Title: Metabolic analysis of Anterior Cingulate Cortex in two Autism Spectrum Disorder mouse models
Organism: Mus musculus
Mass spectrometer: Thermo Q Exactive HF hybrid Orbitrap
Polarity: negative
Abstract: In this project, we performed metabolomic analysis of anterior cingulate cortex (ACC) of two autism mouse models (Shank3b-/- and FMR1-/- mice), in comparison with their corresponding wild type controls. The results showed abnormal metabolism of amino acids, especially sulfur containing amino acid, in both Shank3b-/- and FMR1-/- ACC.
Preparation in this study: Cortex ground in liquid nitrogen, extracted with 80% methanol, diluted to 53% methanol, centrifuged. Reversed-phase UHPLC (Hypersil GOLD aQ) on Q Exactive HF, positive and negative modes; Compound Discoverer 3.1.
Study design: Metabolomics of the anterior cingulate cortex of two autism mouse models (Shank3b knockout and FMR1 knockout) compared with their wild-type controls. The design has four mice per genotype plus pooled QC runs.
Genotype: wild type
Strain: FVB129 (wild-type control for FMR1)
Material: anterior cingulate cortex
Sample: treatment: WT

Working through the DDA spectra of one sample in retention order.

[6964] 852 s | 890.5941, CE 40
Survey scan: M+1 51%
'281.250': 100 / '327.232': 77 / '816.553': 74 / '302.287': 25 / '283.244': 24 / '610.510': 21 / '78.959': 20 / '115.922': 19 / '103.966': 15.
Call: Level 3: PC 18:1_22:6 | C48H82NO8P | [M+CH3COO]-. Chain lengths come from the fragments; sn-positions and double-bond positions are open.
Assigned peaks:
  78.959: O3P-
  281.250: C18H33O2-
  283.244: C21H31-
  302.287: C21H36N-
  327.232: C15H36O5P-

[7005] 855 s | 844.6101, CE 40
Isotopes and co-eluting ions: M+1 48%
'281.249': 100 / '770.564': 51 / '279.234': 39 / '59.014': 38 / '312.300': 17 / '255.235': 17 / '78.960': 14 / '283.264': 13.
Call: Composition C46H87NO10P-; not identified further. Class: Glycerophospholipids.
Assigned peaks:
  59.014: C2H3O2-
  78.960: O3P-
  279.234: C18H31O2-
  281.249: C18H33O2-
  283.264: C18H35O2-

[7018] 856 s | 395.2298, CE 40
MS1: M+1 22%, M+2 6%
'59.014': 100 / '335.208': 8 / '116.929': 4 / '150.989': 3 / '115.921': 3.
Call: Formula only (level 4): ion C18H35O9-; adduct uncertain.
Assigned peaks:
  59.014: C2H3O2-
  335.208: C16H31O7- (C2H4O2 lost)

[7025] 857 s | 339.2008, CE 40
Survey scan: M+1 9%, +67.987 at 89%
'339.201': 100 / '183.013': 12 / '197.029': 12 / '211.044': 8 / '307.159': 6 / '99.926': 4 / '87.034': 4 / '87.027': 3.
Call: Likely formula C19H32O3S ([M-H]-, ion C19H31O3S-). Class: Benzene and substituted derivatives.
Assigned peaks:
  87.027: C4H7S-
  183.013: C8H7O3S- (C11H24 lost)
  197.029: C9H9O3S- (C10H22 lost)
  211.044: C10H11O3S- (C9H20 lost)
  339.201: precursor

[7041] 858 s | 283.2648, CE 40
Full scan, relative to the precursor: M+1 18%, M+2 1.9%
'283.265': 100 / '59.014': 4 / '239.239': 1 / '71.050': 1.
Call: Composition C18H35O2-; not identified further. May be an in-source fragment.
Assigned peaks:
  59.014: C2H3O2-
  71.050: C4H7O-
  239.239: C16H31O- (C2H4O lost)
  283.265: precursor

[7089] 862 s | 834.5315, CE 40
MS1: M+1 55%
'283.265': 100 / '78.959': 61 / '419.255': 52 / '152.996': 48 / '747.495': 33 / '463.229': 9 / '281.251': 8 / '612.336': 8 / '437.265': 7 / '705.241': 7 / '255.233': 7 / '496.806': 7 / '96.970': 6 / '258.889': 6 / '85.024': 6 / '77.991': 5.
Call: Likely formula C46H78NO10P ([M-H]-, ion C46H77NO10P-). Class: Glycerophospholipids.
Assigned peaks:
  78.959: O3P-
  96.970: H2O4P-
  152.996: C3H6O5P-
  255.233: C16H31O2-
  283.265: C18H35O2-

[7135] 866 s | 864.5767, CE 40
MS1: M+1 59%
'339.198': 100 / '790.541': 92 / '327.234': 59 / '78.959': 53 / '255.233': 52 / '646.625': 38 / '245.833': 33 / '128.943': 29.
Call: phosphatidylcholine; PC 16:0_22:6; C46H80NO8P; [M+CH3COO]-.
Assigned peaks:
  78.959: O3P-
  255.233: C16H31O2-
  327.234: C22H31O2-
  339.198: C22H27O3-
  790.541: C45H77NO8P- (C3H6O2 lost)

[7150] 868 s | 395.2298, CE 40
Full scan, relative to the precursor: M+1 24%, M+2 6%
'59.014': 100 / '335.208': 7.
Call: Level 4: C18H35O9-.
Assigned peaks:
  59.014: C2H3O2-
  335.208: C16H31O7- (C2H4O2 lost)

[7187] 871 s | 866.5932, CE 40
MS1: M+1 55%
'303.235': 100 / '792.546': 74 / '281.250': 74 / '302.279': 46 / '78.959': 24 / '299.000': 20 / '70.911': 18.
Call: Lipid PC 38:5 (C46H82NO8P, [M+CH3COO]-); chains and positions are not fixed.
Assigned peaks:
  78.959: O3P-
  281.250: C18H33O2-

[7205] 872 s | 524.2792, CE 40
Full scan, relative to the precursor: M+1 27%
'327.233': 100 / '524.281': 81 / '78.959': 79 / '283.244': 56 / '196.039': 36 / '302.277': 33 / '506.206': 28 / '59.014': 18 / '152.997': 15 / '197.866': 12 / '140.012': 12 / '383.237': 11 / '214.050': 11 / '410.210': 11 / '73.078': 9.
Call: lysophosphatidylethanolamine; LPE 22:6; C27H44NO7P; [M-H]-.
Assigned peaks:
  59.014: C2H3O2-
  78.959: O3P-
  140.012: C2H7NO4P-
  152.997: C3H6O5P-
  196.039: C5H11NO5P-
  283.244: C21H31-
  327.233: C22H31O2- (C5H12NO5P lost)
  383.237: C21H36O4P- (C6H7NO3 lost)
  410.210: C21H33NO5P- (C6H10O2 lost)
  524.281: precursor

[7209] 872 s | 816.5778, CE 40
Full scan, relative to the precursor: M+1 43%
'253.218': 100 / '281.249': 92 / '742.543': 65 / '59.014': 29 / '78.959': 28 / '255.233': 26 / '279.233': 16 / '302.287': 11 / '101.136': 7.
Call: Level 3: PC 16:1_18:1 | C42H80NO8P | [M+CH3COO]-.
Assigned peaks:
  59.014: C2H3O2-
  78.959: O3P-
  253.218: C16H29O2-
  255.233: C16H31O2-
  279.233: C18H31O2-
  281.249: C18H33O2-
  302.287: C21H36N-
  742.543: C41H77NO8P- (C3H6O2 lost)

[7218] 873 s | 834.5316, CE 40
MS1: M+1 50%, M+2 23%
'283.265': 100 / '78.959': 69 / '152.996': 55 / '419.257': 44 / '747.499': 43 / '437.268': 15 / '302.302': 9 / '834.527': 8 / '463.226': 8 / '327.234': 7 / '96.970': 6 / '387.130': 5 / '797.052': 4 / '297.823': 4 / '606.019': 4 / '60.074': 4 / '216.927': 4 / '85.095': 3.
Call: PS 18:0_22:6, C46H78NO10P, [M-H]-; phosphatidylserine by its class-specific fragments. Chain lengths come from the fragments; sn-positions and double-bond positions are open.
Assigned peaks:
  78.959: O3P-
  96.970: H2O4P-
  152.996: C3H6O5P-
  283.265: C18H35O2-
  327.234: C22H31O2-
  437.268: C21H42O7P-
  463.226: C25H36O6P-
  747.499: C43H72O8P- (C3H5NO2 lost)
  834.527: precursor

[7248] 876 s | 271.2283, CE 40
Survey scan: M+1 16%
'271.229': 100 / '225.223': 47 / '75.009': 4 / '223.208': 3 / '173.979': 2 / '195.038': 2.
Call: Composition C16H31O3-; not identified further. Class: Fatty Acyls.
Assigned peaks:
  75.009: C2H3O3- (C14H28 lost)
  223.208: C15H27O- (CH4O2 lost)
  225.223: C15H29O- (CH2O2 lost)
  271.229: precursor

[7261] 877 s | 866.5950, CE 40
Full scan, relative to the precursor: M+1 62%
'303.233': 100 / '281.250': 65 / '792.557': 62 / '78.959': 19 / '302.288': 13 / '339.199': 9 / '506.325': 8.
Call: [M+CH3COO]- of PC 18:1_20:4, C46H82NO8P (rule-based lipid annotation).
Assigned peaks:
  78.959: O3P-
  281.250: C18H33O2-
  303.233: C20H31O2-
  792.557: C45H79NO8P- (C3H6O2 lost)

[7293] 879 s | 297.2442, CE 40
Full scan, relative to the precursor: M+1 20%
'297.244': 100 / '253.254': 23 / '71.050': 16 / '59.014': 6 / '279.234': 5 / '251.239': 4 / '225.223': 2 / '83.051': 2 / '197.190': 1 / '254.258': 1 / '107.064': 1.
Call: Composition C18H33O3-; not identified further. Class: Fatty Acyls.
Assigned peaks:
  59.014: C2H3O2-
  71.050: C4H7O-
  83.051: C5H7O-
  225.223: C15H29O- (C3H4O2 lost)
  251.239: C17H31O- (CH2O2 lost)
  253.254: C17H33O- (CO2 lost)
  279.234: C18H31O2- (H2O lost)
  297.244: precursor

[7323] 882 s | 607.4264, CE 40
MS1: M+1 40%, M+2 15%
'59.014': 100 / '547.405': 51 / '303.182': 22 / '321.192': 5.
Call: The ion is best explained as C32H63O8S-.
Assigned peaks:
  59.014: C2H3O2-
  303.182: C15H27O6-
  321.192: C15H29O7-
  547.405: C30H59O6S- (C2H4O2 lost)

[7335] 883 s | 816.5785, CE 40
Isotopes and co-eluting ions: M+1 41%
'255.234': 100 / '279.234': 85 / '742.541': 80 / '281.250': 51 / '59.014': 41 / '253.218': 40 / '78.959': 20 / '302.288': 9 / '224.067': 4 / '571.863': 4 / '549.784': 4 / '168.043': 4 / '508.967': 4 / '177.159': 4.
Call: [M+CH3COO]- of PC 34:2, C42H80NO8P (rule-based lipid annotation). Only the total of carbons and double bonds is known.
Assigned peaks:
  59.014: C2H3O2-
  78.959: O3P-
  253.218: C16H29O2-
  255.234: C16H31O2-
  279.234: C18H31O2-
  281.250: C18H33O2-
  742.541: C41H77NO8P- (C3H6O2 lost)

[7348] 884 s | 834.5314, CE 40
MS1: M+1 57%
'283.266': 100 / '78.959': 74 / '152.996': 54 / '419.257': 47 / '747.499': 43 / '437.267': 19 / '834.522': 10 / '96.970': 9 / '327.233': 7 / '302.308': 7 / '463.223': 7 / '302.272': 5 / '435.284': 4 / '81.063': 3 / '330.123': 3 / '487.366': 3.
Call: [M-H]- of PS 18:0_22:6, C46H78NO10P (rule-based lipid annotation). Chain lengths come from the fragments; sn-positions and double-bond positions are open.
Assigned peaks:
  78.959: O3P-
  96.970: H2O4P-
  152.996: C3H6O5P-
  283.266: C18H35O2-
  302.272: C17H36NO3-
  302.308: C18H40NO2-
  327.233: C22H31O2-
  419.257: C21H40O6P-
  437.267: C21H42O7P-
  747.499: C43H72O8P- (C3H5NO2 lost)
  834.522: precursor

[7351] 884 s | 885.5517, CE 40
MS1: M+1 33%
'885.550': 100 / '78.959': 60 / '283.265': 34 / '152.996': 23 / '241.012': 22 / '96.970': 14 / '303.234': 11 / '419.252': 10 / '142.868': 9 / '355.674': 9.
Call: [M-H]- of PI 18:0_20:4, C47H83O13P (rule-based lipid annotation). Chain lengths come from the fragments; sn-positions and double-bond positions are open.
Assigned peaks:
  78.959: O3P-
  96.970: H2O4P-
  152.996: C3H6O5P-
  241.012: C6H10O8P-
  283.265: C18H35O2-
  303.234: C20H31O2-
  885.550: precursor

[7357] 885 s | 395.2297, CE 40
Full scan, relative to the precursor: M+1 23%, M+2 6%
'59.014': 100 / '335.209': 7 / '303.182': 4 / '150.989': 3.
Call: The ion is best explained as C18H35O9-.
Assigned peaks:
  59.014: C2H3O2-
  335.209: C16H31O7- (C2H4O2 lost)
